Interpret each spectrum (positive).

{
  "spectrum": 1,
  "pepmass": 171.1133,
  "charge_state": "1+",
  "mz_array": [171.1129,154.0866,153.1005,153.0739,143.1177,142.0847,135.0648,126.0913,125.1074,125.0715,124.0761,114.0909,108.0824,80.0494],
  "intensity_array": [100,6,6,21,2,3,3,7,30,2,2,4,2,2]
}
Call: Composition C8H15N2O2+; not identified further. RT 467 s.
Peak assignments: 171.1129 C8H15N2O2+ precursor; 154.0866 C8H12NO2+; 143.1177 C7H15N2O+; 126.0913 C7H12NO+; 125.1074 C7H13N2+; 125.0715 C6H9N2O+; 124.0761 C7H10NO+; 114.0909 C6H12NO+; 80.0494 C5H6N+
Structure candidates for C8H14N2O2 [M+H]+, most likely first: O=C(O)C1CC2CCCNC2N1: 0.10; none of these: 0.90

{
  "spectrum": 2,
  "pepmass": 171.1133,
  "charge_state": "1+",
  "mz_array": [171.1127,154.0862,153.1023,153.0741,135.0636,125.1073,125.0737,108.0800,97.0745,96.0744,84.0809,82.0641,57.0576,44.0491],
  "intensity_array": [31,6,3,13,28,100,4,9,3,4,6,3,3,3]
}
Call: C8H15N2O2+; most likely C8H14N2O2 as [M+H]+. No structure assigned. Class: Carboxylic acids and derivatives. RT 467 s.
Peak assignments: 171.1127 C8H15N2O2+ precursor; 154.0862 C8H12NO2+; 125.1073 C7H13N2+; 108.0800 C7H10N+; 84.0809 C5H10N+

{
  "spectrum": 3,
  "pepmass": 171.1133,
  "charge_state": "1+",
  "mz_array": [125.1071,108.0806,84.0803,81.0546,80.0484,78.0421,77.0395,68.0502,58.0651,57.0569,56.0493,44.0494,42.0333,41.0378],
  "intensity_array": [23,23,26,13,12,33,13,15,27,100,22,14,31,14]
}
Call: C8H15N2O2+; most likely C8H14N2O2 as [M+H]+. No structure assigned. RT 468 s.
Peak assignments: 125.1071 C7H13N2+; 108.0806 C7H10N+; 84.0803 C5H10N+; 80.0484 C5H6N+; 68.0502 C4H6N+; 58.0651 C3H8N+; 56.0493 C3H6N+; 44.0494 C2H6N+; 42.0333 C2H4N+; 41.0378 C3H5+

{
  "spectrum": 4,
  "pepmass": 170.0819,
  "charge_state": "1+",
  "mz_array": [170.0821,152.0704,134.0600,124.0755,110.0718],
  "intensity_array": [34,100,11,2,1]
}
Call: pyridoxine, Cc1ncc(CO)c(CO)c1O; C8H11NO3, [M+H]+. No standard was run. Class: Pyridines and derivatives. RT 469 s.
Peak assignments: 170.0821 C8H12NO3+ precursor; 152.0704 C8H10NO2+; 134.0600 C8H8NO+
Structure candidates for C8H11NO3 [M+H]+, most likely first: pyridoxine, Cc1ncc(CO)c(CO)c1O: 0.91; none of these: 0.09

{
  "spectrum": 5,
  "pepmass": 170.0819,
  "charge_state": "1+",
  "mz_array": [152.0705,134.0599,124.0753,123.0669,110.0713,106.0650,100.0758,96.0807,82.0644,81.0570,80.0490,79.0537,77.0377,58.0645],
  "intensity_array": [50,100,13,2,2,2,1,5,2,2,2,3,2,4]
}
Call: C8H11NO3, seen as [M+H]+. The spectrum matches pyridoxine, Cc1ncc(CO)c(CO)c1O (MSI level 2). Stereochemistry is not determined. Compound class: Organoheterocyclic compounds > Pyridines and derivatives. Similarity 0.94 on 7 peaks. RT 469 s.
Peak assignments: 152.0705 C8H10NO2+; 134.0599 C8H8NO+; 124.0753 C7H10NO+; 106.0650 C7H8N+; 96.0807 C6H10N+; 79.0537 C6H7+

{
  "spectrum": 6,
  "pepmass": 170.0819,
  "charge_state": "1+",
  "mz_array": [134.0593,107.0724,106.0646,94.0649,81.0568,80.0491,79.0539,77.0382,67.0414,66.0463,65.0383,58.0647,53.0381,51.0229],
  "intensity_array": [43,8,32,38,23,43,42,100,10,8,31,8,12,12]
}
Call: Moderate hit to pyridoxine, Cc1ncc(CO)c(CO)c1O; C8H11NO3 as [M+H]+. The formula is firmer than the structure. Compound class: Organoheterocyclic compounds / Pyridines and derivatives. RT 470 s.
Peak assignments: 106.0646 C7H8N+; 94.0649 C6H8N+; 80.0491 C5H6N+; 79.0539 C6H7+; 77.0382 C6H5+; 65.0383 C5H5+; 53.0381 C4H5+; 51.0229 C4H3+

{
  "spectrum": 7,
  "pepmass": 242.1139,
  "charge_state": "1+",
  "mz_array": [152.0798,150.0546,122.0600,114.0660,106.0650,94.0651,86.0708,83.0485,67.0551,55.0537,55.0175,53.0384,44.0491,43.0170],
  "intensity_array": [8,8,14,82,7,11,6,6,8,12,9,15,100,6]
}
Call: Level 4: C10H15N3O4 | [M+H]+. RT 471 s.
Peak assignments: 150.0546 C8H8NO2+; 122.0600 C7H8NO+; 114.0660 C4H8N3O+; 106.0650 C7H8N+; 94.0651 C6H8N+; 86.0708 C3H8N3+; 83.0485 C5H7O+; 55.0537 C4H7+; 55.0175 C3H3O+; 53.0384 C4H5+; 44.0491 C2H6N+; 43.0170 C2H3O+

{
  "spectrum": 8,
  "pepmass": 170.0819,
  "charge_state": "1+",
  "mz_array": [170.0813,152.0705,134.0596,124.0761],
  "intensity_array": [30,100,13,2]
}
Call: pyridoxine, Cc1ncc(CO)c(CO)c1O; C8H11NO3, [M+H]+. No standard was run. Class: Pyridines and derivatives. RT 472 s.
Peak assignments: 170.0813 C8H12NO3+ precursor; 152.0705 C8H10NO2+; 134.0596 C8H8NO+
Structure candidates for C8H11NO3 [M+H]+, most likely first: pyridoxine, Cc1ncc(CO)c(CO)c1O: 0.91; none of these: 0.09

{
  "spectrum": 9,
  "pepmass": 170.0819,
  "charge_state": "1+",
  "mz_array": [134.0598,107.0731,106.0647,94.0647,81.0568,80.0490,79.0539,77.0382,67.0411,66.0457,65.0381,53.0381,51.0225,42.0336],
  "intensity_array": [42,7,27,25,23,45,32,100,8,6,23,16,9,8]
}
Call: Tentative: pyridoxine (C8H11NO3, [M+H]+), Cc1ncc(CO)c(CO)c1O, or a close isomer. Compound class: Organoheterocyclic compounds > Pyridines and derivatives. RT 473 s.
Peak assignments: 106.0647 C7H8N+; 94.0647 C6H8N+; 80.0490 C5H6N+; 79.0539 C6H7+; 77.0382 C6H5+; 65.0381 C5H5+; 53.0381 C4H5+; 51.0225 C4H3+; 42.0336 C2H4N+

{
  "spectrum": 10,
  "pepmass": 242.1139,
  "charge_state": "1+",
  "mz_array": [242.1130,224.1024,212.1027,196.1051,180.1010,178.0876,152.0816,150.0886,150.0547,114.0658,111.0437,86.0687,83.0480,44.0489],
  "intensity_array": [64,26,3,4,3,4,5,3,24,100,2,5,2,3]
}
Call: Ion C10H16N3O4+; neutral C10H15N3O4, RDBE 5; structure open. RT 474 s.
Peak assignments: 242.1130 C10H16N3O4+ precursor; 224.1024 C10H14N3O3+; 152.0816 C7H10N3O+; 150.0547 C8H8NO2+; 114.0658 C4H8N3O+

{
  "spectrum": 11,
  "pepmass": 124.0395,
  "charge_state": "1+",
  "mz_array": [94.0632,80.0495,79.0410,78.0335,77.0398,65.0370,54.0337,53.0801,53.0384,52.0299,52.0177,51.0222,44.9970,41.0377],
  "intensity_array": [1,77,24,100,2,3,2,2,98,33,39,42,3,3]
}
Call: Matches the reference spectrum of nicotinic acid. Formula C6H5NO2, ion [M+H]+, structure O=C(O)c1cccnc1. A positional isomer or stereoisomer could give the same spectrum. (Organoheterocyclic compounds / Pyridines and derivatives). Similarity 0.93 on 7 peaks. RT 478 s.
Peak assignments: 80.0495 C5H6N+; 79.0410 C5H5N+•; 78.0335 C5H4N+; 53.0384 C4H5+; 52.0177 C3H2N+; 51.0222 C4H3+; 44.9970 CHO2+

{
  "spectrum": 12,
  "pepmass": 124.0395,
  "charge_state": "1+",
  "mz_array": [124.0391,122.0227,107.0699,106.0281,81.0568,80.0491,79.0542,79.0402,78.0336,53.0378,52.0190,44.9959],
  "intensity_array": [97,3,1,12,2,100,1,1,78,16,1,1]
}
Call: C6H5NO2, seen as [M+H]+. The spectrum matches nicotinic acid, c1ccc(C(=O)O)cn1 (MSI level 2). Alternative with the same formula: Isonicotinic acid (O=C(O)c1ccncc1). Belongs to Pyridines and derivatives. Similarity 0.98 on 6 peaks. RT 481 s.
Peak assignments: 124.0391 C6H6NO2+ precursor; 106.0281 C6H4NO+; 80.0491 C5H6N+; 78.0336 C5H4N+; 53.0378 C4H5+; 52.0190 C3H2N+

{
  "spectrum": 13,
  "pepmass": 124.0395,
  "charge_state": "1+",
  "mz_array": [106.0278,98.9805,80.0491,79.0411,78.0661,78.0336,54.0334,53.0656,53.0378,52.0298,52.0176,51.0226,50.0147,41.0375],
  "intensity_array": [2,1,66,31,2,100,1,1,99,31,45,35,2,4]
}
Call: Neutral formula C6H5NO2 ([M+H]+); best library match nicotinic acid, SMILES O=C(O)c1cccnc1. Class: Pyridines and derivatives. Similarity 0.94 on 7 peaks. RT 481 s.
Peak assignments: 80.0491 C5H6N+; 79.0411 C5H5N+•; 78.0336 C5H4N+; 53.0378 C4H5+; 52.0176 C3H2N+; 51.0226 C4H3+

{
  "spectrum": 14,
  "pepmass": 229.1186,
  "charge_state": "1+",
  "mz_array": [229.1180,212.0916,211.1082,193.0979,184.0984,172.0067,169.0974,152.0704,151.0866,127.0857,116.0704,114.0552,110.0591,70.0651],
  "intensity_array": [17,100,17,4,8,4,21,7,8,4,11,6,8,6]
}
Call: C10H17N2O4+; most likely C10H16N2O4 as [M+H]+. No structure assigned. Class: Carboxylic acids and derivatives. RT 484 s.
Peak assignments: 229.1180 C10H17N2O4+ precursor; 212.0916 C10H14NO4+; 169.0974 C8H13N2O2+; 152.0704 C8H10NO2+; 151.0866 C8H11N2O+; 127.0857 C6H11N2O+; 116.0704 C5H10NO2+; 114.0552 C5H8NO2+; 110.0591 C6H8NO+; 70.0651 C4H8N+

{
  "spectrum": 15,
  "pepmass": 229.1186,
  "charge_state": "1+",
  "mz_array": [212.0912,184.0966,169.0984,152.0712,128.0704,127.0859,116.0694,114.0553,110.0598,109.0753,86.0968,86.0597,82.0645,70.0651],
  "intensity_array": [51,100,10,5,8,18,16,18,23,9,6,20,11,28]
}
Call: C10H17N2O4+; most likely C10H16N2O4 as [M+H]+. No structure assigned. Class: Carboxylic acids and derivatives. RT 484 s.
Peak assignments: 212.0912 C10H14NO4+; 184.0966 C9H14NO3+; 152.0712 C8H10NO2+; 128.0704 C6H10NO2+; 127.0859 C6H11N2O+; 116.0694 C5H10NO2+; 114.0553 C5H8NO2+; 110.0598 C6H8NO+; 109.0753 C6H9N2+; 86.0968 C5H12N+; 86.0597 C4H8NO+; 82.0645 C5H8N+; 70.0651 C4H8N+
Structure candidates for C10H16N2O4 [M+H]+, most likely first: NC(=O)CCCC(=O)N1CCCC1C(=O)O (in silico): 0.21; CC(CC(N)=O)C(=O)N1CCCC1C(=O)O: 0.05; none of these: 0.74

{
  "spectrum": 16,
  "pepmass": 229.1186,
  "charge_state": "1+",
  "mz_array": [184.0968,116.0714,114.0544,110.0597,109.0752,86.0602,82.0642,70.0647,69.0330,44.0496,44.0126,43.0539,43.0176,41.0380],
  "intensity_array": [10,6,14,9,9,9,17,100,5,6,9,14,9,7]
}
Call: C10H17N2O4+; most likely C10H16N2O4 as [M+H]+. No structure assigned. Class: Carboxylic acids and derivatives. RT 485 s.
Peak assignments: 184.0968 C9H14NO3+; 114.0544 C5H8NO2+; 110.0597 C6H8NO+; 109.0752 C6H9N2+; 86.0602 C4H8NO+; 82.0642 C5H8N+; 70.0647 C4H8N+; 69.0330 C4H5O+; 44.0496 C2H6N+; 44.0126 CH2NO+; 43.0539 C3H7+; 43.0176 C2H3O+; 41.0380 C3H5+
Structure candidates for C10H16N2O4 [M+H]+, most likely first: NC(=O)CCCC(=O)N1CCCC1C(=O)O (in silico): 0.19; CC(CC(N)=O)C(=O)OC(=O)C1CCCN1: 0.04; CC(CC(N)=O)C(=O)N1CCCC1C(=O)O: 0.03; none of these: 0.74

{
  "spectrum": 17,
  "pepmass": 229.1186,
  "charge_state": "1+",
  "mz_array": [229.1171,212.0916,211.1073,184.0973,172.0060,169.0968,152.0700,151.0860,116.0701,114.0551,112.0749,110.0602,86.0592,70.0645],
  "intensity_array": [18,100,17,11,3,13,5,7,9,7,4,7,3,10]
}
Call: C10H17N2O4+; most likely C10H16N2O4 as [M+H]+. No structure assigned. Class: Carboxylic acids and derivatives. RT 487 s.
Peak assignments: 229.1171 C10H17N2O4+ precursor; 212.0916 C10H14NO4+; 211.1073 C10H15N2O3+; 184.0973 C9H14NO3+; 169.0968 C8H13N2O2+; 152.0700 C8H10NO2+; 151.0860 C8H11N2O+; 116.0701 C5H10NO2+; 114.0551 C5H8NO2+; 110.0602 C6H8NO+; 70.0645 C4H8N+

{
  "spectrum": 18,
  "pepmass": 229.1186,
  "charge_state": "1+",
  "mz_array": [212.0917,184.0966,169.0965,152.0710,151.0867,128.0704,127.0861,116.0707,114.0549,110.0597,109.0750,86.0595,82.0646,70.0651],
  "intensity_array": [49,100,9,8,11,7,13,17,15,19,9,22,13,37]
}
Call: C10H17N2O4+; most likely C10H16N2O4 as [M+H]+. No structure assigned. Class: Carboxylic acids and derivatives. RT 488 s.
Peak assignments: 212.0917 C10H14NO4+; 184.0966 C9H14NO3+; 169.0965 C8H13N2O2+; 152.0710 C8H10NO2+; 151.0867 C8H11N2O+; 128.0704 C6H10NO2+; 127.0861 C6H11N2O+; 116.0707 C5H10NO2+; 114.0549 C5H8NO2+; 110.0597 C6H8NO+; 109.0750 C6H9N2+; 86.0595 C4H8NO+; 82.0646 C5H8N+; 70.0651 C4H8N+
Structure candidates for C10H16N2O4 [M+H]+, most likely first: NC(=O)CCCC(=O)N1CCCC1C(=O)O (in silico): 0.21; CC(CC(N)=O)C(=O)N1CCCC1C(=O)O: 0.05; none of these: 0.74

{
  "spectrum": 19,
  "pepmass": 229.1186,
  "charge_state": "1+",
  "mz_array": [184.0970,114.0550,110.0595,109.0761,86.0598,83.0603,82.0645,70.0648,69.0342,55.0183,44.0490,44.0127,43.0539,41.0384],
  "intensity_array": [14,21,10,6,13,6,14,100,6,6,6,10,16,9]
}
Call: C10H17N2O4+; most likely C10H16N2O4 as [M+H]+. No structure assigned. Class: Carboxylic acids and derivatives. RT 488 s.
Peak assignments: 184.0970 C9H14NO3+; 114.0550 C5H8NO2+; 110.0595 C6H8NO+; 109.0761 C6H9N2+; 86.0598 C4H8NO+; 83.0603 C4H7N2+; 82.0645 C5H8N+; 70.0648 C4H8N+; 69.0342 C4H5O+; 55.0183 C3H3O+; 44.0490 C2H6N+; 44.0127 CH2NO+; 43.0539 C3H7+; 41.0384 C3H5+
Structure candidates for C10H16N2O4 [M+H]+, most likely first: NC(=O)CCCC(=O)N1CCCC1C(=O)O (in silico): 0.19; CC(CC(N)=O)C(=O)OC(=O)C1CCCN1: 0.04; CC(CC(N)=O)C(=O)N1CCCC1C(=O)O: 0.03; none of these: 0.74

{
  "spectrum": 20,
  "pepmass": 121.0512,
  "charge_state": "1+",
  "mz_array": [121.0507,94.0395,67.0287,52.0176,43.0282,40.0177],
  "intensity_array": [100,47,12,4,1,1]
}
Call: Neutral formula C5H4N4 ([M+H]+); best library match Purine, SMILES c1ncc2nc[nH]c2n1. Compound class: Imidazopyrimidines. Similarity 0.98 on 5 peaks. RT 489 s.
Peak assignments: 121.0507 C5H5N4+ precursor; 94.0395 C4H4N3+; 67.0287 C3H3N2+; 52.0176 C3H2N+; 40.0177 C2H2N+

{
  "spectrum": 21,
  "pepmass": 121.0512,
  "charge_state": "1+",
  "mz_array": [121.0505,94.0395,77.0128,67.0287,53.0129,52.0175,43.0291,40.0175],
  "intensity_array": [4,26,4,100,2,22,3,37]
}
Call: C5H4N4, seen as [M+H]+. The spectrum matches Purine, c1ncc2nc[nH]c2n1 (MSI level 2). Isomers are not excluded. (Organoheterocyclic compounds > Imidazopyrimidines). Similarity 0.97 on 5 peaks. RT 490 s.
Peak assignments: 121.0505 C5H5N4+ precursor; 94.0395 C4H4N3+; 67.0287 C3H3N2+; 52.0175 C3H2N+; 40.0175 C2H2N+

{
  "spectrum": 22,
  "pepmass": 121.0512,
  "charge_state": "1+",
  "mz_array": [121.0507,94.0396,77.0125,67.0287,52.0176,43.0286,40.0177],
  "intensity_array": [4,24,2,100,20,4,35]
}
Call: C5H4N4, seen as [M+H]+. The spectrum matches Purine, c1ncc2nc[nH]c2n1 (MSI level 2). Regioisomers cannot be ruled out by MS2. Compound class: Organoheterocyclic compounds / Imidazopyrimidines. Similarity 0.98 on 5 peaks. RT 493 s.
Peak assignments: 121.0507 C5H5N4+ precursor; 94.0396 C4H4N3+; 67.0287 C3H3N2+; 52.0176 C3H2N+; 40.0177 C2H2N+

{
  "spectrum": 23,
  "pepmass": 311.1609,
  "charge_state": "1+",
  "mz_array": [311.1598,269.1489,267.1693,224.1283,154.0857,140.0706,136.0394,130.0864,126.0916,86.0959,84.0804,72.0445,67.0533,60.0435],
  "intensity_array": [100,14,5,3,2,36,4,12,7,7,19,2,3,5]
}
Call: C15H23N2O5+; most likely C15H22N2O5 as [M+H]+. No structure assigned. Class: Carboxylic acids and derivatives. RT 496 s.
Peak assignments: 311.1598 C15H23N2O5+ precursor; 269.1489 C13H21N2O4+; 267.1693 C14H23N2O3+; 224.1283 C12H18NO3+; 154.0857 C8H12NO2+; 140.0706 C7H10NO2+; 136.0394 C7H6NO2+; 130.0864 C6H12NO2+; 126.0916 C7H12NO+; 86.0959 C5H12N+; 84.0804 C5H10N+; 72.0445 C3H6NO+; 67.0533 C5H7+; 60.0435 C2H6NO+
Structure candidates for C15H22N2O5 [M+H]+, most likely first: COc1cn(CCCCC(NC(C)=O)C(=O)O)c(C)cc1=O (in silico): 0.07; CCc1c(O)c(=O)ccn1CCCCC(NC(C)=O)C(=O)O (in silico): 0.03; none of these: 0.90

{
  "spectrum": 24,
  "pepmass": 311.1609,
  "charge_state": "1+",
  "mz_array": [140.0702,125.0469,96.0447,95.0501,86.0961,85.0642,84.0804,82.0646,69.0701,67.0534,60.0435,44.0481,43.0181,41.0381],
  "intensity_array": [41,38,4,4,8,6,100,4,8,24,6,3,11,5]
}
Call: C15H23N2O5+; most likely C15H22N2O5 as [M+H]+. No structure assigned. Class: Carboxylic acids and derivatives. RT 497 s.
Peak assignments: 140.0702 C7H10NO2+; 125.0469 C6H7NO2+•; 86.0961 C5H12N+; 85.0642 C5H9O+; 84.0804 C5H10N+; 82.0646 C5H8N+; 69.0701 C5H9+; 67.0534 C5H7+; 60.0435 C2H6NO+; 43.0181 C2H3O+; 41.0381 C3H5+
Structure candidates for C15H22N2O5 [M+H]+, most likely first: COc1c(C)n(CCCCC(NC(C)=O)C(=O)O)ccc1=O (in silico): 0.10; COc1cn(CCCCC(NC(C)=O)C(=O)O)c(C)cc1=O (in silico): 0.03; none of these: 0.87

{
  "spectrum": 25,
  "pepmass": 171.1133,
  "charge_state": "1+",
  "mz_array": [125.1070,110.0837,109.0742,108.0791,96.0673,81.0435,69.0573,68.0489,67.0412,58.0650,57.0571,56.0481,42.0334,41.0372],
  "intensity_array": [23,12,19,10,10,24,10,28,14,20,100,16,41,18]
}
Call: C8H15N2O2+; most likely C8H14N2O2 as [M+H]+. No structure assigned. RT 498 s.
Peak assignments: 125.1070 C7H13N2+; 81.0435 C4H5N2+; 68.0489 C4H6N+; 58.0650 C3H8N+; 42.0334 C2H4N+

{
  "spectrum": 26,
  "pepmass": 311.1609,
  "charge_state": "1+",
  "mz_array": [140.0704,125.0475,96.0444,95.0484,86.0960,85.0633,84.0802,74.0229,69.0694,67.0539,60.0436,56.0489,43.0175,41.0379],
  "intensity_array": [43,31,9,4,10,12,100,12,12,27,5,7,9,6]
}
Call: C15H23N2O5+; most likely C15H22N2O5 as [M+H]+. No structure assigned. Class: Carboxylic acids and derivatives. RT 500 s.
Peak assignments: 140.0704 C7H10NO2+; 125.0475 C6H7NO2+•; 96.0444 C5H6NO+; 95.0484 C6H7O+; 86.0960 C5H12N+; 84.0802 C5H10N+; 74.0229 C2H4NO2+; 69.0694 C5H9+; 67.0539 C5H7+; 60.0436 C2H6NO+; 56.0489 C3H6N+; 43.0175 C2H3O+; 41.0379 C3H5+
Structure candidates for C15H22N2O5 [M+H]+, most likely first: COc1c(C)n(CCCCC(NC(C)=O)C(=O)O)ccc1=O (in silico): 0.10; COc1cn(CCCCC(NC(C)=O)C(=O)O)c(C)cc1=O (in silico): 0.03; none of these: 0.87

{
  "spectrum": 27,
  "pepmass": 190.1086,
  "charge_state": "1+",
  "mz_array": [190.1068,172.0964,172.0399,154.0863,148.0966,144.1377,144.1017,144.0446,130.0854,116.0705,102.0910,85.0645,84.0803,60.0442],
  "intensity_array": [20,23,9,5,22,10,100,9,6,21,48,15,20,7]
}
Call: Composition C8H16NO4+; not identified further. RT 504 s.
Peak assignments: 190.1068 C8H16NO4+ precursor; 172.0964 C8H14NO3+; 154.0863 C8H12NO2+; 148.0966 C6H14NO3+; 144.1017 C7H14NO2+; 130.0854 C6H12NO2+; 116.0705 C5H10NO2+; 102.0910 C5H12NO+; 85.0645 C5H9O+; 84.0803 C5H10N+; 60.0442 C2H6NO+

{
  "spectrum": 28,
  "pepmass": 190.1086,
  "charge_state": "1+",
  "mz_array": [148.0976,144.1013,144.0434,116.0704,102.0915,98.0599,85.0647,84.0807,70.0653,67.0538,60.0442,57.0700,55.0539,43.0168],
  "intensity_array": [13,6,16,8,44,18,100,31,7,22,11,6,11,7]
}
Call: Composition C8H16NO4+; not identified further. RT 504 s.
Peak assignments: 144.1013 C7H14NO2+; 116.0704 C5H10NO2+; 102.0915 C5H12NO+; 98.0599 C5H8NO+; 85.0647 C5H9O+; 84.0807 C5H10N+; 70.0653 C4H8N+; 67.0538 C5H7+; 60.0442 C2H6NO+; 57.0700 C4H9+; 55.0539 C4H7+; 43.0168 C2H3O+

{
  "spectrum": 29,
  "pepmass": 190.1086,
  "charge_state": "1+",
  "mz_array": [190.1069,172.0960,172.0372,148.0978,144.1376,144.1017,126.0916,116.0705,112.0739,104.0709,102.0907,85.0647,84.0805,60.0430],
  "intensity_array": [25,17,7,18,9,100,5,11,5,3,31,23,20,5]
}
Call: Composition C8H16NO4+; not identified further. RT 507 s.
Peak assignments: 190.1069 C8H16NO4+ precursor; 172.0960 C8H14NO3+; 144.1017 C7H14NO2+; 126.0916 C7H12NO+; 116.0705 C5H10NO2+; 102.0907 C5H12NO+; 85.0647 C5H9O+; 84.0805 C5H10N+

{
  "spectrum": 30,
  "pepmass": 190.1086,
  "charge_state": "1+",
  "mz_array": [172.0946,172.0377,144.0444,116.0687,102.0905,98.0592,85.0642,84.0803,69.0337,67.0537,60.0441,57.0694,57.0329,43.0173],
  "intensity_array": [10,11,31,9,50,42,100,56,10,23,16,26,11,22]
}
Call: Composition C8H16NO4+; not identified further. RT 508 s.
Peak assignments: 102.0905 C5H12NO+; 98.0592 C5H8NO+; 85.0642 C5H9O+; 84.0803 C5H10N+; 69.0337 C4H5O+; 67.0537 C5H7+; 60.0441 C2H6NO+; 57.0694 C4H9+; 57.0329 C3H5O+; 43.0173 C2H3O+

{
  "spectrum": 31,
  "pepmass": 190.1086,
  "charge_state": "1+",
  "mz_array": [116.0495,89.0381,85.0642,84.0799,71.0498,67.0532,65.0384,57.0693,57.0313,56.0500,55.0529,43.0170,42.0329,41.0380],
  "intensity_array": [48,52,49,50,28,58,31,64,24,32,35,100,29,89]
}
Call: Composition C8H16NO4+; not identified further. RT 508 s.
Peak assignments: 89.0381 C7H5+; 85.0642 C5H9O+; 84.0799 C5H10N+; 71.0498 C4H7O+; 67.0532 C5H7+; 65.0384 C5H5+; 57.0693 C4H9+; 56.0500 C3H6N+; 43.0170 C2H3O+; 42.0329 C2H4N+; 41.0380 C3H5+

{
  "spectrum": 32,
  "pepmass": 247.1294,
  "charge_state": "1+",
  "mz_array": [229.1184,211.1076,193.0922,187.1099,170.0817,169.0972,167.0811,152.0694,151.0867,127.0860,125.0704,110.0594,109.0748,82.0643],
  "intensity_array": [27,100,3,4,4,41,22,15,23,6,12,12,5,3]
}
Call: C10H19N2O5+; most likely C10H18N2O5 as [M+H]+. No structure assigned. RT 511 s.
Peak assignments: 229.1184 C10H17N2O4+; 211.1076 C10H15N2O3+; 169.0972 C8H13N2O2+; 167.0811 C8H11N2O2+; 152.0694 C8H10NO2+; 151.0867 C8H11N2O+; 127.0860 C6H11N2O+; 125.0704 C6H9N2O+; 110.0594 C6H8NO+; 109.0748 C6H9N2+
Structure candidates for C10H18N2O5 [M+H]+, most likely first: 2,4-diacetamido-2,4,6-trideoxy-altrose, CC(=O)NC1C(C)OC(O)C(NC(C)=O)C1O: 0.45; CC(=O)NC1C(O)OC(C)C(O)C1NC(C)=O: 0.15; CC(=O)NC(C(O)O)C1OC(C)C1NC(C)=O: 0.08; CC(=O)NC1(NC(C)=O)C(O)CC(O)OC1C: 0.03; none of these: 0.29

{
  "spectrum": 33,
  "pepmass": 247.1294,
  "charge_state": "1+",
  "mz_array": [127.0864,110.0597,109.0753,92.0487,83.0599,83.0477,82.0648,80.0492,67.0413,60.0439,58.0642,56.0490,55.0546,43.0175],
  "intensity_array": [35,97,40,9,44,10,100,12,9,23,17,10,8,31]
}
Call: C10H19N2O5+; most likely C10H18N2O5 as [M+H]+. No structure assigned. RT 512 s.
Peak assignments: 127.0864 C6H11N2O+; 110.0597 C6H8NO+; 109.0753 C6H9N2+; 92.0487 C6H6N+; 83.0599 C4H7N2+; 82.0648 C5H8N+; 80.0492 C5H6N+; 60.0439 C2H6NO+; 58.0642 C3H8N+; 56.0490 C3H6N+; 55.0546 C4H7+; 43.0175 C2H3O+
Structure candidates for C10H18N2O5 [M+H]+, most likely first: 2,4-diacetamido-2,4,6-trideoxy-altrose, CC(=O)NC1C(C)OC(O)C(NC(C)=O)C1O: 0.47; CC(=O)NC1C(O)OC(C)C(O)C1NC(C)=O: 0.06; CC(=O)NC(C(O)O)C1OC(C)C1NC(C)=O: 0.05; none of these: 0.42

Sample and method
Organism or sample type: Mus musculus
Instrument: Agilent 6545 series quadrupole
Preparation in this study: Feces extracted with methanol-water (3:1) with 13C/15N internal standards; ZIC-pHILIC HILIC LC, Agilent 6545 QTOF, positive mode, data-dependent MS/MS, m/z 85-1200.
Treatment: naive, no treatment
Mouse group: A
Time: day 0
Material: feces
Strain: C57BL/6
Project: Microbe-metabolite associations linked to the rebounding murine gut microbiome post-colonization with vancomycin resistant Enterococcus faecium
